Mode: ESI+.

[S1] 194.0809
strong (>30%): 98.0963 120.0806 [C8H10N+] 135.0438 [C8H7O2+] 148.0755 [C9H10NO+] 152.0704 [C8H10NO2+] 194.0791 [precursor]
medium (5-30%): 91.0540 [C7H7+] 98.0599 [C5H8NO+] 148.1117 166.0856 [C9H12NO2+]
Assignment: Composition C10H12NO3+; not identified further. Confidence 0.99. Elutes at 0.3 min.
Possible structures for C10H11NO3 [M+H]+ (probability): N-Formyl-phenylalanine, O=CNC(Cc1ccccc1)C(=O)O: 27% | none of these: 73%

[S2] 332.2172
strong (>30%): 72.0806 [C4H10N+] 86.0961 [C5H12N+] 146.1171 [C7H16NO2+] 159.1123 [C7H15N2O2+] 187.1071 [C8H15N2O3+] 233.1488 [C10H21N2O4+]
medium (5-30%): 60.0445 [C2H6NO+] 87.0550 [C3H7N2O+] 114.0910 [C6H12NO+] 173.1279 [C8H17N2O2+]
Assignment: C15H30N3O5+; most likely C15H29N3O5 as [M+H]+. No structure assigned. Likely class: Carboxylic acids and derivatives. Confidence 0.90. Elutes at 2.4 min.
Possible structures for C15H29N3O5 [M+H]+ (probability): Ser-Ile-Ile, CCC(C)C(NC(=O)C(NC(=O)C(N)CO)C(C)CC)C(=O)O: 8% | Ser-Leu-Ile, CCC(C)C(NC(=O)C(CC(C)C)NC(=O)C(N)CO)C(=O)O: 4% | Ser-Ile-Leu, CCC(C)C(NC(=O)C(N)CO)C(=O)NC(CC(C)C)C(=O)O: 3% | none of these: 85%

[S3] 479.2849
strong (>30%): 86.0962 [C5H12N+] 120.0804 [C8H10N+]
medium (5-30%): 69.0698 [C5H9+] 173.1280 [C8H17N2O2+] 207.1122 [C11H15N2O2+] 235.1071 [C12H15N2O3+] 245.1853 [C12H25N2O3+] 330.1802 [C18H24N3O3+]
weak (<5%): 70.0650 217.0966 [C12H13N2O2+]
Assignment: C24H39N4O6+; most likely C24H38N4O6 as [M+H]+. No structure assigned. Likely class: Polypeptides. Confidence 0.99. Elutes at 2.5 min.

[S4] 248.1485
strong (>30%): 85.0282 [C4H5O2+] 248.1488 [precursor]
medium (5-30%): 60.0809 [C3H10N+] 86.0961 [C5H12N+] 87.0995 98.0962 [C6H12N+] 103.0387 [C4H7O3+] 189.0751 [C8H13O5+] 230.1383 [C11H20NO4+]
weak (<5%): 84.0806 [C5H10N+]
Assignment: Lipid: CAR 4:0;O (C11H21NO5, [M+H]+). The places of the oxygens and of any double bond are not determined. Elutes at 0.5 min.

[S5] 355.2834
strong (>30%): 55.0545 [C4H7+] 57.0701 [C4H9+] 67.0543 [C5H7+] 69.0699 [C5H9+] 81.0698 [C6H9+] 95.0854 [C7H11+] 107.0852 [C8H11+] 109.1010 [C8H13+] 245.2265 [C18H29+] 263.2363 [C18H31O+]
Assignment: C21H39O4+; most likely C21H38O4 as [M+H]+. No structure assigned. Likely class: Fatty Acyls. Confidence 0.94. Elutes at 0.1 min.

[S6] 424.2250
strong (>30%): 86.0962 [C5H12N+] 104.0526 [C4H10NS+] 120.0805 [C8H10N+] 169.1331 [C9H17N2O+] 180.1015 [C10H14NO2+] 217.1365 [C10H21N2OS+] 245.1313
medium (5-30%): 56.0497 [C3H6N+] 124.1118 [C8H14N+] 172.1150 [C9H18NS+]
Assignment: C21H34N3O4S+; most likely C21H33N3O4S as [M+H]+. No structure assigned. Confidence 0.95. Elutes at 2.5 min.

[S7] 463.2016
strong (>30%): 84.0441 [C4H6NO+] 86.0962 [C5H12N+] 88.0390 [C3H6NO2+]
medium (5-30%): 60.0444 [C2H6NO+] 72.0806 [C4H10N+] 102.0547 [C4H8NO2+] 126.0543 [C6H8NO2+] 132.1018 [C6H14NO2+] 247.1284 [C10H19N2O5+] 352.0526
Assignment: C18H31N4O10+; most likely C18H30N4O10 as [M+H]+. No structure assigned. Likely class: Polypeptides. Confidence 0.91. Elutes at 1.1 min.
Possible structures for C18H30N4O10 [M+H]+ (probability): Asp-Leu-Thr-Asp, CC(C)CC(NC(=O)C(N)CC(=O)O)C(=O)NC(C(=O)NC(CC(=O)O)C(=O)O)C(C)O: 12% | CC(C)CC(N)C(=O)NC(CC(=O)O)C(=O)NC(C(=O)NC(CC(=O)O)C(=O)O)C(C)O (in silico): 9% | none of these: 79%

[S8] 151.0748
strong (>30%): 123.0801 [C8H11O+] 151.0750 [precursor]
medium (5-30%): 67.0542 [C5H7+] 81.0697 [C6H9+] 93.0697 [C7H9+] 95.0489 [C6H7O+] 95.0853 [C7H11+] 105.0697 [C8H9+] 109.0645 [C7H9O+] 110.0347
Assignment: Composition C9H11O2+; not identified further. Confidence 1.00. Elutes at 2.7 min.

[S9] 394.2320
strong (>30%): 86.0962 [C5H12N+] 120.0804 [C8H10N+] 180.1014 [C10H14NO2+] 187.1436 [C9H19N2O2+]
medium (5-30%): 74.0598 [C3H8NO+] 146.1171 [C7H16NO2+] 176.1065 [C11H14NO+] 215.1385 [C10H19N2O3+] 221.1278 [C12H17N2O2+] 249.1227 [C13H17N2O3+]
Assignment: C20H32N3O5+; most likely C20H31N3O5 as [M+H]+. No structure assigned. Likely class: Polypeptides. Confidence 0.94. Elutes at 2.5 min.
Possible structures for C20H31N3O5 [M+H]+ (probability): COC(=O)C(Cc1ccccc1)NC(=O)C(CC(C)C)NC(=O)C(N)C(C)O (in silico): 12% | CCC(C)C(NC(=O)C(N)C(C)O)C(=O)NC(Cc1ccccc1)C(=O)OC (in silico): 5% | none of these: 83%

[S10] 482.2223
strong (>30%): 74.0599 [C3H8NO+] 83.0602 [C4H7N2+] 84.0442 [C4H6NO+] 110.0599 [C6H8NO+] 136.0752 [C8H10NO+] 154.0968 [C7H12N3O+] 155.0812 [C7H11N2O2+] 182.0806 [C9H12NO3+] 464.2101 482.2192 [precursor]
Assignment: C21H32N5O8+; most likely C21H31N5O8 as [M+H]+. No structure assigned. Likely class: Polypeptides. Confidence 0.99. Elutes at 1.2 min.
Possible structures for C21H31N5O8 [M+H]+ (probability): CC(NC(=O)C(N)CCC(N)=O)C(=O)NC(C(=O)NC(Cc1ccc(O)cc1)C(=O)O)C(C)O (in silico): 23% | none of these: 77%

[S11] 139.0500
strong (>30%): 121.0394 [C6H5N2O+] 139.0498 [precursor]
medium (5-30%): 80.9477 93.0446 [C5H5N2+] 95.0602 [C5H7N2+]
weak (<5%): 79.0541 83.0489 93.0697 97.0646 111.0439
Assignment: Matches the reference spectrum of Urocanic acid. Formula C6H6N2O2, ion [M+H]+, structure O=C(O)C=Cc1cnc[nH]1. A positional isomer or stereoisomer could give the same spectrum. Belongs to Azoles. Elutes at 0.3 min.

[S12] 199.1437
strong (>30%): 100.0754 [C5H10NO+]
medium (5-30%): 55.0544 [C4H7+] 69.0698 [C5H9+] 70.0651 [C4H8N+] 72.0807 [C4H10N+] 74.0963 [C4H12N+] 86.0962 [C5H12N+] 130.9816 144.9971 163.0862
Assignment: Composition C10H19N2O2+; not identified further. May be an in-source fragment. Confidence 0.96. Elutes at 0.6 min.

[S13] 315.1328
strong (>30%): 227.1172 [C14H15N2O+] 255.1121 [C15H15N2O2+] 283.1070 [C16H15N2O3+]
medium (5-30%): 81.0697 [C6H9+] 212.0926 240.0885 [C14H12N2O2+•] 241.0964 [C14H13N2O2+] 279.2316 297.1226 [C17H17N2O3+] 315.1331 [precursor]
Assignment: C17H19N2O4+; most likely C17H18N2O4 as [M+H]+. No structure assigned. Confidence 0.79. Elutes at 2.7 min.

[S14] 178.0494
strong (>30%): 160.0390 [C9H6NO2+] 178.0491 [precursor]
medium (5-30%): 88.0213 104.0492 [C7H6N+] 122.0599 [C7H8NO+] 132.0441 [C8H6NO+] 132.0805 136.0391 [C7H6NO2+] 150.0547 [C8H8NO2+] 150.0907
Assignment: Composition C9H8NO3+; not identified further. Confidence 0.99. Elutes at 0.1 min.

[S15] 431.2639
strong (>30%): 86.0962 [C5H12N+] 130.0648 [C9H8N+] 132.0805 [C9H10N+] 159.0912 [C10H11N2+] 170.0596 [C11H8NO+] 241.1329 [C15H17N2O+] 258.1595 [C15H20N3O+] 286.1543 [C16H20N3O2+]
medium (5-30%): 144.0804 [C10H10N+] 186.1274 [C13H16N+]
Assignment: C23H35N4O4+; most likely C23H34N4O4 as [M+H]+. No structure assigned. Confidence 0.99. Elutes at 2.6 min.
Possible structures for C23H34N4O4 [M+H]+ (probability): COC(=O)C(CC(C)C)NC(=O)C(NC(=O)C(N)Cc1c[nH]c2ccccc12)C(C)C (in silico): 12% | CCC(C)C(NC(=O)C(NC(=O)C(N)Cc1c[nH]c2ccccc12)C(C)C)C(=O)OC (in silico): 5% | none of these: 83%

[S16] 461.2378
strong (>30%): 70.0650 [C4H8N+] 72.0806 [C4H10N+] 86.0962 [C5H12N+] 120.0805 [C8H10N+] 130.0648 [C9H8N+] 132.0804 [C9H10N+] 159.0912 [C10H11N2+] 170.0596 [C11H8NO+] 316.1283 [C16H18N3O4+]
medium (5-30%): 216.1013 [C13H14NO2+]
Assignment: C23H33N4O6+; most likely C23H32N4O6 as [M+H]+. No structure assigned. Confidence 0.99. Elutes at 2.5 min.
Possible structures for C23H32N4O6 [M+H]+ (probability): CCC(C)C(NC(=O)C(CCC(=O)O)NC(=O)C(N)Cc1c[nH]c2ccccc12)C(=O)OC (in silico): 8% | COC(=O)C(CC(C)C)NC(=O)C(CCC(=O)O)NC(=O)C(N)Cc1c[nH]c2ccccc12 (in silico): 7% | none of these: 85%

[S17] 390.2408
strong (>30%): 86.0962 [C5H12N+] 104.0526 [C4H10NS+] 146.1172 [C7H16NO2+] 169.1331 [C9H17N2O+] 217.1364 [C10H21N2OS+] 245.1312 [C11H21N2O2S+]
medium (5-30%): 56.0497 [C3H6N+] 61.0107 [C2H5S+] 124.1118 [C8H14N+] 172.1150 [C9H18NS+]
Assignment: C18H36N3O4S+; most likely C18H35N3O4S as [M+H]+. No structure assigned. Confidence 0.97. Elutes at 2.5 min.

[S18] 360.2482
strong (>30%): 86.0961 [C5H12N+] 146.1171 [C7H16NO2+] 187.1436 [C9H19N2O2+] 215.1384 [C10H19N2O3+]
medium (5-30%): 74.0598 [C3H8NO+] 142.1222 [C8H16NO+] 152.1065 [C9H14NO+] 247.1645 [C11H23N2O4+]
weak (<5%): 197.1279 [C10H17N2O2+] 342.2372 [C17H32N3O4+]
Assignment: C17H34N3O5+; most likely C17H33N3O5 as [M+H]+. No structure assigned. Likely class: Polypeptides. Confidence 0.98. Elutes at 2.5 min.

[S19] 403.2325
strong (>30%): 86.0962 [C5H12N+] 130.0648 [C9H8N+] 132.0804 [C9H10N+] 158.0960 [C11H12N+] 159.0912 [C10H11N2+] 170.0595 [C11H8NO+] 230.1282 [C13H16N3O+] 258.1230 [C14H16N3O2+]
medium (5-30%): 146.1172 [C7H16NO2+] 241.0965 [C14H13N2O2+]
Assignment: C21H31N4O4+; most likely C21H30N4O4 as [M+H]+. No structure assigned. Likely class: Polypeptides. Confidence 1.00. Elutes at 2.5 min.
Possible structures for C21H30N4O4 [M+H]+ (probability): COC(=O)C(CC(C)C)NC(=O)C(C)NC(=O)C(N)Cc1c[nH]c2ccccc12: 43% | none of these: 57%

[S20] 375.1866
strong (>30%): 70.0651 [C4H8N+] 72.0807 [C4H10N+] 84.0442 [C4H6NO+] 84.0806 [C5H10N+] 86.0962 [C5H12N+]
medium (5-30%): 102.0547 [C4H8NO2+] 129.1018 [C6H13N2O+] 133.0605 [C4H9N2O3+] 161.0917 [C6H13N2O3+] 228.1337 [C10H18N3O3+]
Assignment: C15H27N4O7+; most likely C15H26N4O7 as [M+H]+. No structure assigned. Confidence 0.91. Elutes at 0.5 min.

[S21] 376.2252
strong (>30%): 72.0807 [C4H10N+] 86.0962 [C5H12N+] 104.0526 [C4H10NS+] 146.1172 [C7H16NO2+] 158.0994 [C8H16NS+] 203.1208 [C9H19N2OS+] 231.1157 [C10H19N2O2S+]
medium (5-30%): 56.0497 [C3H6N+] 57.0700 [C4H9+] 61.0107 [C2H5S+]
Assignment: C17H34N3O4S+; most likely C17H33N3O4S as [M+H]+. No structure assigned. Likely class: Carboxylic acids and derivatives. Confidence 0.94. Elutes at 2.5 min.

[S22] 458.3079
strong (>30%): 70.0650 [C4H8N+] 86.0962 [C5H12N+] 197.1029 [C8H13N4O2+] 458.3074 [precursor]
medium (5-30%): 72.0807 [C4H10N+] 84.0806 [C5H10N+] 112.0866 [C5H10N3+] 115.0863 [C5H11N2O+] 129.1019 [C6H13N2O+] 140.0815 [C6H10N3O+]
Assignment: C20H40N7O5+; most likely C20H39N7O5 as [M+H]+. No structure assigned. Confidence 0.92. Elutes at 2.3 min.

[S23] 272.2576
strong (>30%): 254.2474 [C16H32NO+]
medium (5-30%): 55.0544 [C4H7+] 56.0497 [C3H6N+] 67.0542 [C5H7+] 69.0698 [C5H9+] 81.0697 [C6H9+] 83.0854 [C6H11+] 95.0853 [C7H11+] 224.2367 [C15H30N+] 254.2111
Assignment: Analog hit: SPB 17:1;O2 | [M+H]+ | delta -14.0157 | -CH2. (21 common, 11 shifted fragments) Formula C16H33NO2, [M+H]+. Reads as one CH2 fewer (demethylated form or lower homolog). Treat the relationship as a lead only. Elutes at 2.8 min.

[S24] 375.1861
strong (>30%): 72.0807 [C4H10N+] 84.0442 [C4H6NO+] 84.0806 [C5H10N+] 86.0962 [C5H12N+] 144.0653 [C6H10NO3+] 244.0921 [C9H14N3O5+]
medium (5-30%): 74.0599 [C3H8NO+] 88.0392 [C3H6NO2+] 161.0917 [C6H13N2O3+] 186.1232 [C8H16N3O2+]
Assignment: C15H27N4O7+; most likely C15H26N4O7 as [M+H]+. No structure assigned. Confidence 0.94. Elutes at 1.6 min.

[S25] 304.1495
strong (>30%): 72.0807 [C4H10N+] 86.0962 [C5H12N+] 113.0594 [C6H9O2+]
medium (5-30%): 69.0334 [C4H5O+] 84.0442 [C4H6NO+] 157.1330 [C8H17N2O+] 162.0758 [C6H12NO4+] 185.1283 [C9H17N2O2+] 187.1073 [C8H15N2O3+] 215.1023 [C9H15N2O4+]
Assignment: C12H22N3O6+; most likely C12H21N3O6 as [M+H]+. No structure assigned. Confidence 0.95. Elutes at 0.5 min.
Possible structures for C12H21N3O6 [M+H]+ (probability): Gly-Asp-Ile, CCC(C)C(NC(=O)C(CC(=O)O)NC(=O)CN)C(=O)O: 8% | Gly-Asp-Leu, CC(C)CC(NC(=O)C(CC(=O)O)NC(=O)CN)C(=O)O: 5% | none of these: 87%

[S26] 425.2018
strong (>30%): 74.0599 [C3H8NO+] 100.0754 [C5H10NO+] 136.0754 [C8H10NO+] 145.0965 [C6H13N2O2+] 155.0810 [C7H11N2O2+] 165.0545 [C9H9O3+] 173.0915 [C7H13N2O3+] 182.0807 [C9H12NO3+] 226.1178 [C10H16N3O3+] 253.1179 [C12H17N2O4+]
Assignment: C19H29N4O7+; most likely C19H28N4O7 as [M+H]+. No structure assigned. Likely class: Polypeptides. Confidence 1.00. Elutes at 1.4 min.
Possible structures for C19H28N4O7 [M+H]+ (probability): CC(N)C(=O)NC(C(=O)NC(C)C(=O)NC(Cc1ccc(O)cc1)C(=O)O)C(C)O (in silico): 18% | CC(NC(=O)C(C)NC(=O)C(N)C(C)O)C(=O)NC(Cc1ccc(O)cc1)C(=O)O (in silico): 3% | none of these: 79%

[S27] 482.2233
strong (>30%): 74.0599 [C3H8NO+] 83.0602 [C4H7N2+] 84.0441 [C4H6NO+] 136.0753 [C8H10NO+] 154.0970 [C7H12N3O+] 155.0811 [C7H11N2O2+] 182.0784 200.1024 [C8H14N3O3+] 283.1270 464.2105
Assignment: C21H32N5O8+; most likely C21H31N5O8 as [M+H]+. No structure assigned. Confidence 1.00. Elutes at 1.6 min.
Possible structures for C21H31N5O8 [M+H]+ (probability): CC(NC(=O)C(N)CCC(N)=O)C(=O)NC(C(=O)NC(Cc1ccc(O)cc1)C(=O)O)C(C)O (in silico): 23% | none of these: 77%

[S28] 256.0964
strong (>30%): 57.0700 86.0962 165.0690 [C13H9+] 182.0959 [C13H12N+] 210.0908 [C14H12NO+] 228.1014 [C14H14NO2+]
medium (5-30%): 70.0650 [C4H8N+] 84.0806 88.0755 180.0805 [C13H10N+]
Assignment: Tentative composition C15H14NO3+. Confidence 0.54. Elutes at 1.5 min.
Possible structures for C15H13NO3 [M+H]+ (probability): O=Cc1ccc2n1C(Cc1ccccc1)C(=O)OC2: 45% | none of these: 55%

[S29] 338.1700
strong (>30%): 70.0650 [C4H8N+] 72.0806 [C4H10N+] 120.0805 [C8H10N+] 129.1019 [C6H13N2O+] 136.0755 [C8H10NO+] 137.0595 [C8H9O2+] 166.0858 [C9H12NO2+] 179.0696 [C10H11O3+] 196.0964 [C10H14NO3+]
medium (5-30%): 86.0962 [C5H12N+]
Assignment: C16H24N3O5+; most likely C16H23N3O5 as [M+H]+. No structure assigned. Confidence 0.99. Elutes at 1.6 min.

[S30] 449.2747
strong (>30%): 72.0806 [C4H10N+] 86.0962 [C5H12N+] 120.0805 [C8H10N+]
medium (5-30%): 70.0650 [C4H8N+] 84.0806 [C5H10N+] 143.1175 [C7H15N2O+] 157.1331 [C8H17N2O+] 185.1280 [C9H17N2O2+] 265.1540 [C14H21N2O3+] 279.1695 [C15H23N2O3+]
Assignment: C23H37N4O5+; most likely C23H36N4O5 as [M+H]+. No structure assigned. Likely class: Polypeptides. Confidence 0.97. Elutes at 2.5 min.

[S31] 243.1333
strong (>30%): 84.0442 [C4H6NO+] 86.0962 [C5H12N+] 132.1016 [C6H14NO2+] 197.1281 [C10H17N2O2+]
medium (5-30%): 83.0601 [C4H7N2+] 129.0654 [C5H9N2O2+] 142.9817 243.1346 [precursor]
weak (<5%): 84.0805 [C5H10N+] 170.9767
Assignment: Composition C11H19N2O4+; not identified further. Likely class: Carboxylic acids and derivatives. Confidence 1.00. Elutes at 0.8 min.

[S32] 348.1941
strong (>30%): 86.0962 [C5H12N+] 104.0526 [C4H10NS+] 164.0735 [C6H14NO2S+]
medium (5-30%): 56.0497 [C3H6N+] 61.0107 [C2H5S+] 120.0805 [C8H10N+] 147.0470 [C6H11O2S+] 157.1332 [C8H17N2O+] 185.1281 [C9H17N2O2+] 235.1105 [C9H19N2O3S+]
Assignment: C15H30N3O4S+; most likely C15H29N3O4S as [M+H]+. No structure assigned. Likely class: Carboxylic acids and derivatives. Confidence 0.99. Elutes at 2.4 min.
Possible structures for C15H29N3O4S [M+H]+ (probability): CCC(C)C(NC(=O)C(C)N)C(=O)NC(CCSC)C(=O)OC (in silico): 11% | none of these: 89%

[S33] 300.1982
strong (>30%): 67.0543 [C5H7+] 69.0699 [C5H9+] 70.0651 [C4H8N+] 79.0541 [C6H7+] 81.0696 [C6H9+] 93.0697 [C7H9+] 95.0853 [C7H11+] 107.0854 [C8H11+] 163.1477 [C12H19+] 283.1721 [C16H27O2S+]
Assignment: Composition C16H30NO2S+; not identified further. Confidence 0.95. Elutes at 2.7 min.

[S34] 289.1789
strong (>30%): 151.0750 [C9H11O2+] 191.1062 [C12H15O2+] 289.1793 [precursor]
medium (5-30%): 95.0853 [C7H11+] 123.0801 [C8H11O+] 135.0802 [C9H11O+] 163.0749 [C10H11O2+] 177.0906 [C11H13O2+] 203.1062 [C13H15O2+] 271.1687 [C18H23O2+]
Assignment: Composition C18H25O3+; not identified further. Confidence 0.99. Elutes at 2.6 min.

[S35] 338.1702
strong (>30%): 136.0754 [C8H10NO+] 137.0594 [C8H9O2+] 179.0698 [C10H11O3+] 196.0964 [C10H14NO3+]
medium (5-30%): 72.0807 [C4H10N+] 115.0863 [C5H11N2O+] 119.0488 [C8H7O+] 120.0805 [C8H10N+] 129.1019 [C6H13N2O+] 143.0811 [C6H11N2O2+]
Assignment: C16H24N3O5+; most likely C16H23N3O5 as [M+H]+. No structure assigned. Likely class: Polypeptides. Confidence 0.99. Elutes at 2.1 min.
Possible structures for C16H23N3O5 [M+H]+ (probability): COC(=O)C(Cc1ccc(O)cc1)NC(=O)C(C)NC(=O)C(C)N (in silico): 19% | none of these: 81%

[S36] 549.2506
strong (>30%): 86.0962 [C5H12N+]
medium (5-30%): 60.0445 [C2H6NO+] 127.0499 [C5H7N2O2+] 147.0761 [C5H11N2O3+] 175.0709 [C6H11N2O4+] 177.0866 [C6H13N2O4+] 201.1231 [C9H17N2O3+] 264.1180 [C9H18N3O6+] 286.1390 [C12H20N3O5+] 373.1703
Assignment: C21H37N6O11+; most likely C21H36N6O11 as [M+H]+. No structure assigned. Likely class: Polypeptides. Confidence 0.99. Elutes at 2.1 min.

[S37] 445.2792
strong (>30%): 86.0962 [C5H12N+] 130.0648 [C9H8N+] 144.0804 [C10H10N+] 159.0912 [C10H11N2+] 272.1750 [C16H22N3O+] 300.1698 [C17H22N3O2+]
medium (5-30%): 132.0804 [C9H10N+] 170.0595 [C11H8NO+] 187.0861 [C11H11N2O+] 255.1485 [C16H19N2O+]
Assignment: C24H37N4O4+; most likely C24H36N4O4 as [M+H]+. No structure assigned. Confidence 0.98. Elutes at 2.6 min.

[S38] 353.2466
strong (>30%): 143.0852 [C11H11+] 235.1476 [C18H19+] 271.1687 [C18H23O2+] 335.2361 [C24H31O+] 353.2474 [precursor]
medium (5-30%): 95.0853 [C7H11+] 157.1009 [C12H13+] 169.1007 [C13H13+] 253.1582 [C18H21O+] 317.2257 [C24H29+]
Assignment: Composition C24H33O2+; not identified further. Confidence 0.99. Elutes at 2.7 min.

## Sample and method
Sample origin: Mus musculus
Instrument: Q Exactive
Method: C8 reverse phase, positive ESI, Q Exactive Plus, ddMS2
Time: 89 days
Health: uninfected
Material: stomach tissue
Stomach position: right
Data set: Mice GIMap Stomach Positive
MassIVE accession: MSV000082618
